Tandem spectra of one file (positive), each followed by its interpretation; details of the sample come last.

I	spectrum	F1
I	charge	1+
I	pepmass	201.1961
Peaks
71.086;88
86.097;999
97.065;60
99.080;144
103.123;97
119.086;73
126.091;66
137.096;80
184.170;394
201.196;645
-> [M+H]+ of C11H24N2O; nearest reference CCCCCC(=O)NCCCCCN, or a close isomer. RT 118 s.
Peak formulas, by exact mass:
  201.196: C11H25N2O+ (precursor)
  184.170: C11H22NO+ (loss of NH3)
  103.123: C5H15N2+ (loss of C6H10O)
  99.080: C6H11O+
  86.097: C5H12N+
  71.086: C5H11+

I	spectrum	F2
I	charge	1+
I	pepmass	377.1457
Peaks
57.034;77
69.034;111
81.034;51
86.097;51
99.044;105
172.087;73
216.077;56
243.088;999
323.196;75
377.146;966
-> Putatively Riboflavin (C17H20N4O6, [M+H]+): O=c1nc2n(CC(O)C(O)C(O)CO)c3cc(C)c(C)cc3nc-2c(=O)[nH]1. Belongs to Pteridines and derivatives. RT 120 s.
Peak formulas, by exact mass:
  377.146: C17H21N4O6+ (precursor)
  216.077: C11H10N3O2+
  172.087: C10H10N3+
  99.044: C5H7O2+
  81.034: C5H5O+
  69.034: C4H5O+
  57.034: C3H5O+

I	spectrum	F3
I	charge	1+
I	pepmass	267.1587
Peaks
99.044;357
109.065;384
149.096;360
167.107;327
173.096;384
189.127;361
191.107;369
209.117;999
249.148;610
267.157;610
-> The ion is C15H23O4+. Estimated probability 1.00. RT 118 s.
Peak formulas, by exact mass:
  267.157: C15H23O4+ (precursor)
  249.148: C15H21O3+ (loss of H2O)
  209.117: C12H17O3+ (loss of C3H6O)
  191.107: C12H15O2+ (loss of C3H8O2)
  189.127: C13H17O+ (loss of C2H6O3)
  173.096: C12H13O+ (loss of C3H10O3)
  167.107: C10H15O2+
  149.096: C10H13O+
  109.065: C7H9O+
  99.044: C5H7O2+

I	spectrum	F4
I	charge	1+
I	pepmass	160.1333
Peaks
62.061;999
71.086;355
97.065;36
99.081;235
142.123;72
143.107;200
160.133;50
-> The ion is C8H18NO2+. Class: Organonitrogen compounds. Estimated probability 1.00. RT 125 s.
Peak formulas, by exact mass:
  160.133: C8H18NO2+ (precursor)
  143.107: C8H15O2+ (loss of NH3)
  142.123: C8H16NO+ (loss of H2O)
  99.081: C6H11O+ (loss of C2H7NO)
  71.086: C5H11+ (loss of C3H7NO2)
  62.061: C2H8NO+ (loss of C6H10O)

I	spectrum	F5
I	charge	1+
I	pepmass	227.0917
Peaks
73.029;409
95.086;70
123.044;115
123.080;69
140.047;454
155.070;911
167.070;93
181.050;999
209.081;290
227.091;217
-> C11H15O5+; most likely C11H14O5 as [M+H]+. No structure assigned. Class: Organooxygen compounds. Estimated probability 0.98. RT 119 s.
Peak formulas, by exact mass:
  227.091: C11H15O5+ (precursor)
  209.081: C11H13O4+ (loss of H2O)
  181.050: C9H9O4+ (loss of C2H6O)
  167.070: C9H11O3+ (loss of C2H4O2)
  155.070: C8H11O3+ (loss of C3H4O2)
  140.047: C7H8O3+•
  123.044: C7H7O2+
  95.086: C7H11+
  73.029: C3H5O2+
Ranked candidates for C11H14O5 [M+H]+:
  COc1cc(C(=O)CCO)cc(OC)c1O, p=44%
  COc1cc(C(=O)CCO)cc(CO)c1O, p=3%
  something else, p=53%

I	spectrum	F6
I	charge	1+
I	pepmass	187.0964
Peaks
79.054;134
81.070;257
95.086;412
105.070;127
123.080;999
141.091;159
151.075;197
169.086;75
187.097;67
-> The ion is C9H15O4+. Estimated probability 1.00. RT 119 s.
Peak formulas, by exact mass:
  187.097: C9H15O4+ (precursor)
  169.086: C9H13O3+ (loss of H2O)
  151.075: C9H11O2+ (loss of 2 H2O)
  141.091: C8H13O2+ (loss of CH2O2)
  105.070: C8H9+ (loss of CH6O4)
  95.086: C7H11+ (loss of C2H4O4)
  81.070: C6H9+
  79.054: C6H7+

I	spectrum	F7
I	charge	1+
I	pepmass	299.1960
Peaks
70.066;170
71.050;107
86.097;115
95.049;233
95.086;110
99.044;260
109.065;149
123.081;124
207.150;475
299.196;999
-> Best ion formula, uncertain: C15H27N2O4+. Another ion of the same compound would help confirm this. Estimated probability 0.77. RT 121 s.
Peak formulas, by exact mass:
  299.196: C15H27N2O4+ (precursor)
  207.150: C12H19N2O+ (loss of C3H8O3)
  109.065: C7H9O+
  99.044: C5H7O2+
  95.086: C7H11+
  95.049: C6H7O+
  86.097: C5H12N+
  71.050: C4H7O+
  70.066: C4H8N+

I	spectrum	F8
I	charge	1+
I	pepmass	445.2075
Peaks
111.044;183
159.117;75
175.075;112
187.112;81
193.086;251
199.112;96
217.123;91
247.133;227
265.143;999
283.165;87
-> Level 2: C21H32O10 | [M+H]+ | CC(C=CC1(O)C2(C)COC1(C)CC(OC1OC(CO)C(O)C(O)C1O)C2)=CC(=O)O No standard was run, so an isomer is possible. RT 123 s.
Peak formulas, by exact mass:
  265.143: C15H21O4+
  247.133: C15H19O3+
  217.123: C14H17O2+
  199.112: C14H15O+
  193.086: C11H13O3+
  187.112: C13H15O+
  175.075: C11H11O2+
  159.117: C12H15+
  111.044: C6H7O2+

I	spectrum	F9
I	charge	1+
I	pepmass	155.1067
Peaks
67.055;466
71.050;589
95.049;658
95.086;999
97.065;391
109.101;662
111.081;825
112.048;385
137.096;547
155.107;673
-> The ion is C9H15O2+. Estimated probability 1.00. RT 124 s.
Peak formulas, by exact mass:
  155.107: C9H15O2+ (precursor)
  137.096: C9H13O+ (loss of H2O)
  111.081: C7H11O+ (loss of C2H4O)
  109.101: C8H13+ (loss of CH2O2)
  97.065: C6H9O+ (loss of C3H6O)
  95.086: C7H11+ (loss of C2H4O2)
  95.049: C6H7O+ (loss of C3H8O)
  71.050: C4H7O+ (loss of C5H8O)
  67.055: C5H7+ (loss of C4H8O2)

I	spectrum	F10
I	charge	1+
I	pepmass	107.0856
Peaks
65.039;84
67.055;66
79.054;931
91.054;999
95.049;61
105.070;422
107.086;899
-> The ion is C8H11+. Estimated probability 1.00. RT 122 s.
Peak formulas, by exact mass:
  107.086: C8H11+ (precursor)
  91.054: C7H7+ (loss of CH4)
  79.054: C6H7+ (loss of C2H4)
  67.055: C5H7+ (loss of C3H4)
  65.039: C5H5+ (loss of C3H6)

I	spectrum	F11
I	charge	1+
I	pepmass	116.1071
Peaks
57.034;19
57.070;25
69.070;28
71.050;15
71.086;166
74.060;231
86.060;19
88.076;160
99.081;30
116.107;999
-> The ion is C6H14NO+. Class: Fatty Acyls. Estimated probability 1.00. RT 123 s.
Peak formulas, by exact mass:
  116.107: C6H14NO+ (precursor)
  99.081: C6H11O+ (loss of NH3)
  88.076: C4H10NO+ (loss of C2H4)
  86.060: C4H8NO+ (loss of C2H6)
  74.060: C3H8NO+ (loss of C3H6)
  71.086: C5H11+ (loss of CH3NO)
  71.050: C4H7O+ (loss of C2H7N)
  69.070: C5H9+ (loss of CH5NO)
  57.070: C4H9+ (loss of C2H5NO)
  57.034: C3H5O+ (loss of C3H9N)

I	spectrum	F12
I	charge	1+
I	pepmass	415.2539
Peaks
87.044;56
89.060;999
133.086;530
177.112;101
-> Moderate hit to Nonaethylene glycol, C(COCCOCCOCCOCCOCCOCCO)OCCOCCO; C18H38O10 as [M+H]+. The formula is firmer than the structure. RT 124 s.
Peak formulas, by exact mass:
  177.112: C8H17O4+
  89.060: C4H9O2+
  87.044: C4H7O2+

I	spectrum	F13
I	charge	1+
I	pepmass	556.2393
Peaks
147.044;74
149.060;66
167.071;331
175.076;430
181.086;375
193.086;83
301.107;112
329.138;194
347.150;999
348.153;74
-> C26H38NO12+; most likely C26H34O12 as [M+NH4]+. No structure assigned. Class: 2-arylbenzofuran flavonoids. Estimated probability 0.98. RT 123 s.
Peak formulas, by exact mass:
  347.150: C19H23O6+
  329.138: C19H21O5+
  301.107: C17H17O5+
  193.086: C11H13O3+
  181.086: C10H13O3+
  175.076: C11H11O2+
  167.071: C9H11O3+
  149.060: C9H9O2+
  147.044: C9H7O2+

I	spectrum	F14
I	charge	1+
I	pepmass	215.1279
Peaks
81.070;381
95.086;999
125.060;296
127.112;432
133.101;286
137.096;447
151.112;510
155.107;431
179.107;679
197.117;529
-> Precursor ion composition C11H19O4+; no structure assigned. RT 120 s.
Peak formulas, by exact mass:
  197.117: C11H17O3+ (loss of H2O)
  179.107: C11H15O2+ (loss of 2 H2O)
  155.107: C9H15O2+ (loss of C2H4O2)
  151.112: C10H15O+ (loss of CH2O2 + H2O)
  137.096: C9H13O+ (loss of C2H6O3)
  127.112: C8H15O+ (loss of C3H4O3)
  125.060: C7H9O2+ (loss of C4H10O2)
  95.086: C7H11+
  81.070: C6H9+

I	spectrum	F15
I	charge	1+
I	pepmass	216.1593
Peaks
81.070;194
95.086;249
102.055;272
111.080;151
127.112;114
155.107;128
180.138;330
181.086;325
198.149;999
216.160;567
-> The ion is C11H22NO3+. Estimated probability 0.99. RT 117 s.
Peak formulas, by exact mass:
  216.160: C11H22NO3+ (precursor)
  198.149: C11H20NO2+ (loss of H2O)
  180.138: C11H18NO+ (loss of 2 H2O)
  155.107: C9H15O2+ (loss of C2H7NO)
  127.112: C8H15O+ (loss of C3H7NO2)
  111.080: C7H11O+
  102.055: C4H8NO2+
  95.086: C7H11+
  81.070: C6H9+

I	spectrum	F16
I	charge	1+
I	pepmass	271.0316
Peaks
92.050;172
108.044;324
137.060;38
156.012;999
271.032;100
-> sulfamethizole, C9H10N4O2S2, [M+H]+, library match (level 2). SMILES c1(S(=O)(=O)Nc2nnc(C)s2)ccc(N)cc1. RT 123 s.
Peak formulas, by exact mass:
  271.032: C9H11N4O2S2+ (precursor)
  156.012: C6H6NO2S+
  108.044: C6H6NO+
  92.050: C6H6N+

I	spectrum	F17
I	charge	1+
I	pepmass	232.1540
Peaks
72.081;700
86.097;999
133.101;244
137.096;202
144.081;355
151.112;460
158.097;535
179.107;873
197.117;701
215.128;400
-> The ion is C11H22NO4+. Estimated probability 1.00. RT 122 s.
Peak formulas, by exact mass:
  215.128: C11H19O4+ (loss of NH3)
  197.117: C11H17O3+ (loss of H2O + NH3)
  179.107: C11H15O2+ (loss of 2 H2O + NH3)
  151.112: C10H15O+ (loss of CH7NO3)
  137.096: C9H13O+ (loss of C2H9NO3)

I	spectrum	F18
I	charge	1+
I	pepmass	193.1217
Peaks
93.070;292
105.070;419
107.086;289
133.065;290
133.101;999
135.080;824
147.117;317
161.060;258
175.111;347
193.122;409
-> The ion is C12H17O2+. Estimated probability 1.00. RT 116 s.
Peak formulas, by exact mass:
  193.122: C12H17O2+ (precursor)
  175.111: C12H15O+ (loss of H2O)
  147.117: C11H15+ (loss of CH2O2)
  135.080: C9H11O+ (loss of C3H6O)
  133.065: C9H9O+ (loss of C3H8O)
  107.086: C8H11+ (loss of C4H6O2)
  105.070: C8H9+ (loss of C4H8O2)
  93.070: C7H9+
Ranked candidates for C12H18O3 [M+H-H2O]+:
  Jasmonic acid, CCC=CCC1C(=O)CCC1CC(=O)O, p=11%
  something else, p=89%

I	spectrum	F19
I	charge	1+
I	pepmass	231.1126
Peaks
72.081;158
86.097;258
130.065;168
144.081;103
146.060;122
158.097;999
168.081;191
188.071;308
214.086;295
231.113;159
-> Level 3: C13H14N2O2 | [M+H]+ | Tetrahydroharman-3-carboxylic acid or isomer | CC1NC(C(=O)O)Cc2c1[nH]c1ccccc21. Belongs to Alkaloids and derivatives / Harmala alkaloids. RT 119 s.
Peak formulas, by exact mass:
  231.113: C13H15N2O2+ (precursor)
  214.086: C13H12NO2+ (loss of NH3)
  188.071: C11H10NO2+ (loss of C2H5N)
  168.081: C12H10N+ (loss of CH5NO2)
  158.097: C11H12N+ (loss of C2H3NO2)
  146.060: C9H8NO+ (loss of C4H7NO)
  144.081: C10H10N+ (loss of C3H5NO2)
  130.065: C9H8N+

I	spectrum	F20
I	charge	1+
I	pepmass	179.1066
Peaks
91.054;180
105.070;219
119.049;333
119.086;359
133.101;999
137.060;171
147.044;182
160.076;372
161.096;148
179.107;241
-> The ion is C11H15O2+. Estimated probability 1.00. May be an in-source fragment of F14. RT 120 s.
Peak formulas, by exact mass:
  179.107: C11H15O2+ (precursor)
  161.096: C11H13O+ (loss of H2O)
  137.060: C8H9O2+ (loss of C3H6)
  119.086: C9H11+ (loss of C2H4O2)
  119.049: C8H7O+ (loss of C3H8O)
  105.070: C8H9+ (loss of C3H6O2)
  91.054: C7H7+ (loss of C4H8O2)

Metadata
Organism: Homo sapiens
Mass spectrometer: Q Exactive
Extract: ethanol-water (9:1)
Method: C18 positive ESI, Q Exactive
Material: feces
Clinical group: healthy
Data set: Amerindians UrbanizationGradient
